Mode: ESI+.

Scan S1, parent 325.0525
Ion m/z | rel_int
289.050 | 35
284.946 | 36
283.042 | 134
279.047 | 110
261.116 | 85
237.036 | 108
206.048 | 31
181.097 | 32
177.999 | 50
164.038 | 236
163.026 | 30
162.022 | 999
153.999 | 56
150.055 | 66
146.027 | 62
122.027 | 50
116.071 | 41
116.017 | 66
[M+H]+, C10H16N2O6S2, CC(=O)NC(CSSCC(NC(C)=O)C(=O)O)C(=O)O, N,N'-Diacetyl-L-cystine [level 2]. (Organic acids and derivatives > Carboxylic acids and derivatives). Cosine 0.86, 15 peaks. RT 0.7 min.
Assigned peaks: 116.017 C4H6NOS+ | 122.027 C3H8NO2S+ | 146.027 C5H8NO2S+ | 153.999 C3H8NO2S2+ | 162.022 C5H8NO3S+ | 164.038 C5H10NO3S+ | 177.999 C5H8NO2S2+ | 206.048 C7H12NO4S+ | 237.036 C7H13N2O3S2+ (loss of C3H4O3) | 279.047 C9H15N2O4S2+ (loss of CH2O2) | 283.042 C8H15N2O5S2+ (loss of C2H2O)

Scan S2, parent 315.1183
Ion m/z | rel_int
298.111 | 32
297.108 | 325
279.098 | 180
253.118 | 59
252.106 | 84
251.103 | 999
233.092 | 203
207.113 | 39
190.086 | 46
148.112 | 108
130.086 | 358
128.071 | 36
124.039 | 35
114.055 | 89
Ion formula C13H19N2O7+; adduct and structure open. Estimated probability 0.98. RT 0.9 min.
Assigned peaks: 114.055 C5H8NO2+ | 130.086 C6H12NO2+ | 148.112 C10H14N+ | 190.086 C11H12NO2+ | 233.092 C12H13N2O3+ (loss of CH6O4) | 251.103 C12H15N2O4+ (loss of CH2O2 + H2O) | 253.118 C12H17N2O4+ (loss of CH2O3) | 279.098 C13H15N2O5+ (loss of 2 H2O) | 297.108 C13H17N2O6+ (loss of H2O)

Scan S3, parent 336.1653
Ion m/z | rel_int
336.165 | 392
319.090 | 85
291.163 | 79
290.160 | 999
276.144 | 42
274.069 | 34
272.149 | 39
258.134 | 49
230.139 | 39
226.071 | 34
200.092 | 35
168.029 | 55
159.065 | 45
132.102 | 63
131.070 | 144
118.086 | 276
Ion C14H26NO8+, likely [M+H]+ of C14H25NO8; structure open. Estimated probability 0.93. RT 0.7 min.
Assigned peaks: 118.086 C5H12NO2+ | 131.070 C6H11O3+ | 132.102 C6H14NO2+ | 159.065 C7H11O4+ | 168.029 C7H6NO4+ | 258.134 C12H20NO5+ (loss of C2H6O3) | 276.144 C12H22NO6+ (loss of C2H4O2) | 290.160 C13H24NO6+ (loss of CH2O2) | 336.165 C14H26NO8+ precursor

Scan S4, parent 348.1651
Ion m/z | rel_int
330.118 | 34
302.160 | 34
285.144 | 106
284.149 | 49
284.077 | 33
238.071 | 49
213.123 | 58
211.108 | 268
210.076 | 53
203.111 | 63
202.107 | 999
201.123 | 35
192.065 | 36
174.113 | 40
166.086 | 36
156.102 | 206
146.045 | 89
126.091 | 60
Ion formula C15H26NO8+; adduct and structure open. Estimated probability 0.91. RT 0.7 min.
Assigned peaks: 126.091 C7H12NO+ | 146.045 C5H8NO4+ | 156.102 C8H14NO2+ | 174.113 C8H16NO3+ | 202.107 C9H16NO4+ | 284.149 C14H22NO5+ (loss of CH2O2 + H2O)

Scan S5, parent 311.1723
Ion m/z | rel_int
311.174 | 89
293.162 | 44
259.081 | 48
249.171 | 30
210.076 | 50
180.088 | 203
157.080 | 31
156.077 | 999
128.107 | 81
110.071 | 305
Ion C14H23N4O4+, likely [M+H]+ of C14H22N4O4; structure open. Class: Carboxylic acids and derivatives. Estimated probability 0.96. RT 0.7 min.
Assigned peaks: 110.071 C5H8N3+ | 128.107 C7H14NO+ | 156.077 C6H10N3O2+ | 210.076 C10H12NO4+ | 293.162 C14H21N4O3+ (loss of H2O) | 311.174 C14H23N4O4+ precursor

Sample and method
Species: Actinobacteria bacterium OV320
MS platform: Q Exactive
Strain: Actinobacteria bacterium OV320
Method: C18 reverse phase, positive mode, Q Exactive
Medium: R2A
Material: culture supernatant
Extract: methanol-water (1:1)
Title: Populus trees 153 microbial isolates
Accession: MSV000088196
